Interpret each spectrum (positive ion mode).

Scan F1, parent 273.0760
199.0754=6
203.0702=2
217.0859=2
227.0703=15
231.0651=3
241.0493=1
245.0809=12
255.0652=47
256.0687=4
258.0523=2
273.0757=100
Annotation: The ion is C15H13O5+. Confidence 1.00. It comes off at 4.2 min.
Peak formulas, by exact mass: 199.0754 C13H11O2+ (loss of C2H2O3); 217.0859 C13H13O3+ (loss of C2O2); 227.0703 C14H11O3+ (loss of CH2O2); 231.0651 C13H11O4+ (loss of C2H2O); 245.0809 C14H13O4+ (loss of CO); 255.0652 C15H11O4+ (loss of H2O); 273.0757 precursor

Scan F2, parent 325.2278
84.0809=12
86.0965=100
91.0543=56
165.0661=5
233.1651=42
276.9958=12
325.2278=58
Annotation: Putatively Denatonium (C21H29N2O, [M]+): CC[N+](CC)(CC(=O)Nc1c(C)cccc1C)Cc1ccccc1. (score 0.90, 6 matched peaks). It comes off at 4.2 min.
Peak formulas, by exact mass: 84.0809 C5H10N+; 86.0965 C5H12N+; 91.0543 C7H7+ benzyl/tropylium; 233.1651 C14H21N2O+ (loss of C7H8); 325.2278 precursor

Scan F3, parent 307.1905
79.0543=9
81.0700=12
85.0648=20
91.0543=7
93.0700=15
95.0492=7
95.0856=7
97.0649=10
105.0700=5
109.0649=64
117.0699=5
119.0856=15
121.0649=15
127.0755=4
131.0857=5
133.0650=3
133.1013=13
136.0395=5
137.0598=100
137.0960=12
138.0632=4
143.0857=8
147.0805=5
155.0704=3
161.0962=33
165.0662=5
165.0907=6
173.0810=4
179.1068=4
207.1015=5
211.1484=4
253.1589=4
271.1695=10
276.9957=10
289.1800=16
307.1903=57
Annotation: The ion is C18H27O4+. Confidence 0.99. It comes off at 4.2 min.
Peak formulas, by exact mass: 79.0543 C6H7+; 81.0700 C6H9+; 85.0648 C5H9O+; 91.0543 C7H7+; 93.0700 C7H9+; 95.0492 C6H7O+; 95.0856 C7H11+; 97.0649 C6H9O+; 105.0700 C8H9+; 109.0649 C7H9O+; 117.0699 C9H9+; 119.0856 C9H11+; 121.0649 C8H9O+; 131.0857 C10H11+; 133.1013 C10H13+; 137.0598 C8H9O2+; 137.0960 C9H13O+; 143.0857 C11H11+; 147.0805 C10H11O+; 161.0962 C11H13O+; 165.0907 C10H13O2+; 207.1015 C12H15O3+; 253.1589 C18H21O+ (loss of 3 H2O); 271.1695 C18H23O2+ (loss of 2 H2O); 289.1800 C18H25O3+ (loss of H2O); 307.1903 precursor

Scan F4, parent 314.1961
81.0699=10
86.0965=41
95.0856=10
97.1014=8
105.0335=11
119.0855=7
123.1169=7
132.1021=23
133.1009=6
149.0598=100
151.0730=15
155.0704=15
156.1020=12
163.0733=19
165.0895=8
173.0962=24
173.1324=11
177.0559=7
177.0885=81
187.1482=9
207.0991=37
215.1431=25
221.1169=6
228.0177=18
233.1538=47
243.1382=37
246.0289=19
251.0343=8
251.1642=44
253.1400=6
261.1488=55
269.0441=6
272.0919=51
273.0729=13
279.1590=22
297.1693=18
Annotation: The ion is C16H28NO5+. Confidence 0.99. It comes off at 4.3 min.
Peak formulas, by exact mass: 81.0699 C6H9+; 95.0856 C7H11+; 97.1014 C7H13+; 105.0335 C7H5O+; 119.0855 C9H11+; 123.1169 C9H15+; 133.1009 C10H13+; 149.0598 C9H9O2+; 155.0704 C8H11O3+; 156.1020 C8H14NO2+; 173.1324 C13H17+; 187.1482 C14H19+; 215.1431 C15H19O+ (loss of CH9NO4); 221.1169 C13H17O3+ (loss of C3H11NO2); 233.1538 C15H21O2+ (loss of CH7NO3); 243.1382 C16H19O2+ (loss of H9NO3); 251.1642 C15H23O3+ (loss of CH5NO2); 261.1488 C16H21O3+ (loss of 2 H2O + NH3); 279.1590 C16H23O4+ (loss of H2O + NH3); 297.1693 C16H25O5+ (loss of NH3)

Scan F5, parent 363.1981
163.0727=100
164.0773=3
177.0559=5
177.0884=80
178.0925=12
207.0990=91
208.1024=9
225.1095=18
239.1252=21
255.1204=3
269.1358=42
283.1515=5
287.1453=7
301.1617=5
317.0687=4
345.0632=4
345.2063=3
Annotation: Ion C13H27N6O6+, likely [M+H]+ of C13H26N6O6; structure open. Confidence 0.93. It comes off at 4.4 min.
Candidates for C13H26N6O6 [M+H]+, with the chance of each: COCN(CO)c1nc(N(CO)COC)nc(N(COC)COC)n1: 46%; COCN(COC)c1nc(N(CO)CO)nc(N(COC)COC)n1: 23%; other: 31%
Peak formulas, by exact mass: 163.0727 C6H7N6+; 177.0884 C7H9N6+; 269.1358 C10H17N6O3+ (loss of C3H10O3); 283.1515 C11H19N6O3+ (loss of C2H8O3); 301.1617 C11H21N6O4+ (loss of C2H6O2)

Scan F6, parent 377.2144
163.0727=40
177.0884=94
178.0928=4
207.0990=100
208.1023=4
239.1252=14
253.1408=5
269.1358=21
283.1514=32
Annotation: [M+H]+ of C14H28N6O6; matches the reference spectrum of COCN(CO)c1nc(N(COC)COC)nc(N(COC)COC)n1. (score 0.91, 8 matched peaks). It comes off at 4.4 min.
Peak formulas, by exact mass: 163.0727 C6H7N6+; 177.0884 C7H9N6+; 207.0990 C8H11N6O+; 283.1514 C11H19N6O3+ (loss of C3H10O3)

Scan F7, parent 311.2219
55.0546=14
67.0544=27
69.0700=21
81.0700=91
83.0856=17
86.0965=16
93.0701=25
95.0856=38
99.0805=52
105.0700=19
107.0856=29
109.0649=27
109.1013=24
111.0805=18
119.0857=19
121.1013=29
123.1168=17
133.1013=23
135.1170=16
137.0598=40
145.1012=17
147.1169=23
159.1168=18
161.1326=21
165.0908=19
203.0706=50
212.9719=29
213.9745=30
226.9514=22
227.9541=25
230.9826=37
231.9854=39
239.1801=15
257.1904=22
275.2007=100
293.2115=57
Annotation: Level 4: C18H31O4+. It comes off at 4.4 min.
Peak formulas, by exact mass: 55.0546 C4H7+; 67.0544 C5H7+; 69.0700 C5H9+; 81.0700 C6H9+; 83.0856 C6H11+; 93.0701 C7H9+; 95.0856 C7H11+; 99.0805 C6H11O+; 105.0700 C8H9+; 107.0856 C8H11+; 109.0649 C7H9O+; 109.1013 C8H13+; 111.0805 C7H11O+; 119.0857 C9H11+; 121.1013 C9H13+; 123.1168 C9H15+; 133.1013 C10H13+; 135.1170 C10H15+; 137.0598 C8H9O2+; 145.1012 C11H13+; 147.1169 C11H15+; 159.1168 C12H15+; 161.1326 C12H17+; 165.0908 C10H13O2+; 239.1801 C18H23+ (loss of H8O4); 257.1904 C18H25O+ (loss of 3 H2O); 275.2007 C18H27O2+ (loss of 2 H2O); 293.2115 C18H29O3+ (loss of H2O)

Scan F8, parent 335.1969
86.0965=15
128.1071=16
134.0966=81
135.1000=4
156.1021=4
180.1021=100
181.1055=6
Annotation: Ion C18H27N2O4+, likely [M+H]+ of C18H26N2O4; structure open. Likely class: Carboxylic acids and derivatives. Confidence 1.00. It comes off at 4.4 min.
Candidates for C18H26N2O4 [M+H]+, with the chance of each: Simplicilliumtide H, CCC(C)C(NC(C)=O)C(=O)N(C)C(Cc1ccccc1)C(=O)O: 24%; CC(=O)NC(CC(C)C)C(=O)N(C)C(Cc1ccccc1)C(=O)O (in silico): 6%; other: 70%
Peak formulas, by exact mass: 86.0965 C5H12N+; 128.1071 C7H14NO+; 134.0966 C9H12N+; 180.1021 C10H14NO2+

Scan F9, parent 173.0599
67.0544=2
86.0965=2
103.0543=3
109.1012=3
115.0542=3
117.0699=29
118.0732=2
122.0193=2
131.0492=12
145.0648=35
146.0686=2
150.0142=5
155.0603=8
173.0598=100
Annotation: The ion is C11H9O2+. Confidence 1.00. It comes off at 4.5 min.
Peak formulas, by exact mass: 103.0543 C8H7+ (loss of C3H2O2); 115.0542 C9H7+ (loss of C2H2O2); 117.0699 C9H9+ (loss of C2O2); 131.0492 C9H7O+ (loss of C2H2O); 145.0648 C10H9O+ (loss of CO); 173.0598 precursor

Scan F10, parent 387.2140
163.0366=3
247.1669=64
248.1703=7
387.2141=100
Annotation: Ion C21H32NaO5+, likely [M+Na]+ of C21H32O5; structure open. Confidence 0.98. It comes off at 4.5 min.
Candidates for C21H32O5 [M+Na]+, with the chance of each: Talarolutin B, CC1CC(=O)C2=C(O1)OC1(C)CCC3C(C)(C)C(O)CC(O)C3(C)C1C2: 22%; Tricycloalternarene 6a, CC(CCC(O)C(C)(C)O)C1=CCC2(C)OC3=C(CC12)C(=O)CCC3O: 11%; Tricycloalternarene E, CC(CO)CCCC(C)C1=CCC2(C)OC3=C(CC12O)C(=O)C(O)CC3: 11%; Tricycloalternarene 6b, CC(CCC(O)C(C)(C)O)C1=CCC2(C)OC3=C(CC12)C(=O)C(O)CC3: 8%; other: 48%
Peak formulas, by exact mass: 163.0366 C7H8NaO3+; 247.1669 C14H24NaO2+; 387.2141 precursor

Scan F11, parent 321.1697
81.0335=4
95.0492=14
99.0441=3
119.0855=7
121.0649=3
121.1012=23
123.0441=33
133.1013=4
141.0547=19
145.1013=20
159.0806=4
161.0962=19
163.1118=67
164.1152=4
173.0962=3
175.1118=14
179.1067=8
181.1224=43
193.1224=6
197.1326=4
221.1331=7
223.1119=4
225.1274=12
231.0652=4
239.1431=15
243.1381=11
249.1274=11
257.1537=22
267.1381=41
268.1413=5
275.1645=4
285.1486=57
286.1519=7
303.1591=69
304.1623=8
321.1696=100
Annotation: Ion C18H25O5+, likely [M+H]+ of C18H24O5; structure open. Confidence 0.97. It comes off at 4.5 min.
Candidates for C18H24O5 [M+H]+, with the chance of each: CC12CCC3C(CCC4(O)C(O)C(=O)C=CC34O)C1CCC2=O: 4%; Tricycloalternarene L, CC(CCC(=O)O)C1=CCC2(C)OC3=C(CC12)C(=O)CCC3O: 3%; Tricycloalternarene a, CC(CCC(=O)O)C1=CCC2(C)OC3=C(CC12)C(=O)C(O)CC3: 3%; other: 90%
Peak formulas, by exact mass: 81.0335 C5H5O+; 95.0492 C6H7O+; 99.0441 C5H7O2+; 119.0855 C9H11+; 121.0649 C8H9O+; 121.1012 C9H13+; 123.0441 C7H7O2+; 133.1013 C10H13+; 141.0547 C7H9O3+; 145.1013 C11H13+; 159.0806 C11H11O+; 161.0962 C11H13O+; 163.1118 C11H15O+; 173.0962 C12H13O+; 175.1118 C12H15O+; 179.1067 C11H15O2+; 181.1224 C11H17O2+; 193.1224 C12H17O2+; 197.1326 C15H17+; 221.1331 C17H17+; 223.1119 C16H15O+ (loss of C2H10O4); 225.1274 C16H17O+ (loss of C2H8O4); 239.1431 C17H19O+ (loss of CH6O4); 243.1381 C16H19O2+ (loss of C2H6O3); 249.1274 C18H17O+ (loss of H8O4); 257.1537 C17H21O2+ (loss of CH2O2 + H2O); 267.1381 C18H19O2+ (loss of 3 H2O); 275.1645 C17H23O3+ (loss of CH2O2); 285.1486 C18H21O3+ (loss of 2 H2O); 303.1591 C18H23O4+ (loss of H2O); 321.1696 precursor

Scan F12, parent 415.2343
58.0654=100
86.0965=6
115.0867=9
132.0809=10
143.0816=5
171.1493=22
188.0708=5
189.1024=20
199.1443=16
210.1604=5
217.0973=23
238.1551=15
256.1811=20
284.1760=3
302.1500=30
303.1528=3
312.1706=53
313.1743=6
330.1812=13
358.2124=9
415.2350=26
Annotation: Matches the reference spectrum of Tentoxin. Formula C22H30N4O4, ion [M+H]+, structure CC(C)CC1NC(=O)C(C)N(C)C(=O)CNC(=O)C(=Cc2ccccc2)N(C)C1=O. A positional isomer or stereoisomer could give the same spectrum. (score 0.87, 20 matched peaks). It comes off at 4.5 min.
Peak formulas, by exact mass: 58.0654 C3H8N+; 86.0965 C5H12N+; 115.0867 C5H11N2O+; 132.0809 C9H10N+; 143.0816 C6H11N2O2+; 171.1493 C9H19N2O+; 188.0708 C11H10NO2+; 189.1024 C11H13N2O+; 199.1443 C10H19N2O2+; 210.1604 C11H20N3O+; 217.0973 C12H13N2O2+; 238.1551 C12H20N3O2+; 256.1811 C16H22N3+; 284.1760 C17H22N3O+; 302.1500 C16H20N3O3+; 312.1706 C18H22N3O2+; 330.1812 C18H24N3O3+ (loss of C4H7NO); 358.2124 C20H28N3O3+ (loss of C2H3NO); 415.2350 precursor

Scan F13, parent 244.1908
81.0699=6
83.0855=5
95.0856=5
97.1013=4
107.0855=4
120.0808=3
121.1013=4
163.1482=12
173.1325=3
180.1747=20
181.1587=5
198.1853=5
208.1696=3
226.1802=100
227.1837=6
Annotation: Ion C13H26NO3+, likely [M+H]+ of C13H25NO3; structure open. Confidence 0.98. It comes off at 4.5 min.
Candidates for C13H25NO3 [M+H]+, with the chance of each: 13-amino-13-oxotridecanoic acid, NC(=O)CCCCCCCCCCCC(=O)O (in silico): 21%; other: 79%
Peak formulas, by exact mass: 81.0699 C6H9+; 83.0855 C6H11+; 95.0856 C7H11+; 107.0855 C8H11+; 121.1013 C9H13+; 163.1482 C12H19+ (loss of CH7NO3); 180.1747 C12H22N+ (loss of CH2O2 + H2O); 181.1587 C12H21O+ (loss of CH5NO2); 198.1853 C12H24NO+ (loss of CH2O2); 226.1802 C13H24NO2+ (loss of H2O)

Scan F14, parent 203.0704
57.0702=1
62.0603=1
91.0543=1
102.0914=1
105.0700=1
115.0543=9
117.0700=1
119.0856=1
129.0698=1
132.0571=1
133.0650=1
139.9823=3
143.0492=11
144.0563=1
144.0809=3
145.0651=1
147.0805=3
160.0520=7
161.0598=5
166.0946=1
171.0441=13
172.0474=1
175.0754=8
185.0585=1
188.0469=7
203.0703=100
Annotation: The ion is C12H11O3+. Confidence 1.00. It comes off at 4.5 min.
Peak formulas, by exact mass: 91.0543 C7H7+; 105.0700 C8H9+ (loss of C4H2O3); 115.0543 C9H7+ (loss of C3H4O3); 117.0700 C9H9+ (loss of C3H2O3); 119.0856 C9H11+ (loss of C3O3); 133.0650 C9H9O+ (loss of C3H2O2); 143.0492 C10H7O+ (loss of C2H4O2); 145.0651 C10H9O+ (loss of C2H2O2); 147.0805 C10H11O+ (loss of C2O2); 160.0520 C10H8O2+•; 161.0598 C10H9O2+ (loss of C2H2O); 171.0441 C11H7O2+ (loss of CH4O); 175.0754 C11H11O2+ (loss of CO); 188.0469 C11H8O3+•; 203.0703 precursor

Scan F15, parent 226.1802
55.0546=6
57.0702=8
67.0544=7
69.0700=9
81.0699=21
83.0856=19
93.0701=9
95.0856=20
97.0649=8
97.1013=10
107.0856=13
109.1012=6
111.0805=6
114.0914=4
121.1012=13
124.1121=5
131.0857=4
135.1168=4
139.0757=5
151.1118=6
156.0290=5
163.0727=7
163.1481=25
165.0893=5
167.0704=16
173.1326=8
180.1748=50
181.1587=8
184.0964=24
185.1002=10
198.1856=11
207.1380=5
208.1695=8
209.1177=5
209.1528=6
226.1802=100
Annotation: The ion is C13H24NO2+. Confidence 1.00. It comes off at 4.5 min.
Peak formulas, by exact mass: 55.0546 C4H7+; 57.0702 C4H9+; 67.0544 C5H7+; 69.0700 C5H9+; 81.0699 C6H9+; 83.0856 C6H11+; 93.0701 C7H9+; 95.0856 C7H11+; 97.0649 C6H9O+; 97.1013 C7H13+; 107.0856 C8H11+; 109.1012 C8H13+; 111.0805 C7H11O+; 114.0914 C6H12NO+; 121.1012 C9H13+; 124.1121 C8H14N+; 131.0857 C10H11+ (loss of C3H13NO2); 135.1168 C10H15+ (loss of C3H9NO2); 139.0757 C8H11O2+ (loss of C5H13N); 151.1118 C10H15O+ (loss of C3H9NO); 163.1481 C12H19+ (loss of CH5NO2); 173.1326 C13H17+ (loss of 2 H2O + NH3); 180.1748 C12H22N+ (loss of CH2O2); 181.1587 C12H21O+ (loss of CH3NO); 198.1856 C12H24NO+ (loss of CO); 208.1695 C13H22NO+ (loss of H2O); 209.1528 C13H21O2+ (loss of NH3); 226.1802 precursor

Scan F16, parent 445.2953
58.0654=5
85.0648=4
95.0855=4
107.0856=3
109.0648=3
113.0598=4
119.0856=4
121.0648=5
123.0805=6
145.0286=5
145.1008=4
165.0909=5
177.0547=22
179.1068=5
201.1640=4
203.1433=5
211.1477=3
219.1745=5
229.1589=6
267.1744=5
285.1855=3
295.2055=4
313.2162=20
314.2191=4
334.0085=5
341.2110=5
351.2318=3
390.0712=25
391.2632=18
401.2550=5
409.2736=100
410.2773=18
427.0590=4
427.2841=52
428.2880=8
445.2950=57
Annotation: The ion is C27H41O5+. Confidence 1.00. It comes off at 4.6 min.
Peak formulas, by exact mass: 85.0648 C5H9O+; 121.0648 C8H9O+; 123.0805 C8H11O+; 145.0286 C9H5O2+; 165.0909 C10H13O2+; 177.0547 C10H9O3+; 179.1068 C11H15O2+; 203.1433 C14H19O+; 219.1745 C15H23O+; 229.1589 C16H21O+; 267.1744 C19H23O+; 295.2055 C21H27O+; 313.2162 C21H29O2+; 341.2110 C22H29O3+; 391.2632 C27H35O2+ (loss of 3 H2O); 409.2736 C27H37O3+ (loss of 2 H2O); 427.2841 C27H39O4+ (loss of H2O); 445.2950 precursor

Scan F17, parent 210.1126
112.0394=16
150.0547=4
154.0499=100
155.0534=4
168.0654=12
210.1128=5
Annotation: The ion is C11H16NO3+. Confidence 1.00. It comes off at 4.6 min.
Peak formulas, by exact mass: 112.0394 C5H6NO2+ (loss of C6H10O); 154.0499 C7H8NO3+ (loss of C4H8); 168.0654 C8H10NO3+ (loss of C3H6); 210.1128 precursor

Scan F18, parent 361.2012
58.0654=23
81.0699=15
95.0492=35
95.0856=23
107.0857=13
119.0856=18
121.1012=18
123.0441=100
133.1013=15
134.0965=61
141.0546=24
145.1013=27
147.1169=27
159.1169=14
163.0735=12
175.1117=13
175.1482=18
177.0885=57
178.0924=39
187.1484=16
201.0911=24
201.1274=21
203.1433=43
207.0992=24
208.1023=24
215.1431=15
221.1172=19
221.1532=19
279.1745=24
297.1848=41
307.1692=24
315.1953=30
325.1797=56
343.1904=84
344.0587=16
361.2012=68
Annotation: The ion is C21H29O5+. Confidence 0.99. It comes off at 4.6 min.
Peak formulas, by exact mass: 81.0699 C6H9+; 95.0492 C6H7O+; 95.0856 C7H11+; 107.0857 C8H11+; 119.0856 C9H11+; 121.1012 C9H13+; 123.0441 C7H7O2+; 133.1013 C10H13+; 141.0546 C7H9O3+; 145.1013 C11H13+; 147.1169 C11H15+; 159.1169 C12H15+; 175.1117 C12H15O+; 175.1482 C13H19+; 187.1484 C14H19+; 201.0911 C13H13O2+; 201.1274 C14H17O+; 203.1433 C14H19O+; 215.1431 C15H19O+; 221.1172 C13H17O3+; 221.1532 C14H21O2+; 279.1745 C20H23O+ (loss of CH6O4); 297.1848 C20H25O2+ (loss of CH2O2 + H2O); 307.1692 C21H23O2+ (loss of 3 H2O); 315.1953 C20H27O3+ (loss of CH2O2); 325.1797 C21H25O3+ (loss of 2 H2O); 343.1904 C21H27O4+ (loss of H2O); 361.2012 precursor

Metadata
Acquired on: Q Exactive
Method: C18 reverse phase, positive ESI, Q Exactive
Run type: blank
Title: Chemical and Genetic Fungal Diversity
Tags: LCMS, ALTERNARIA
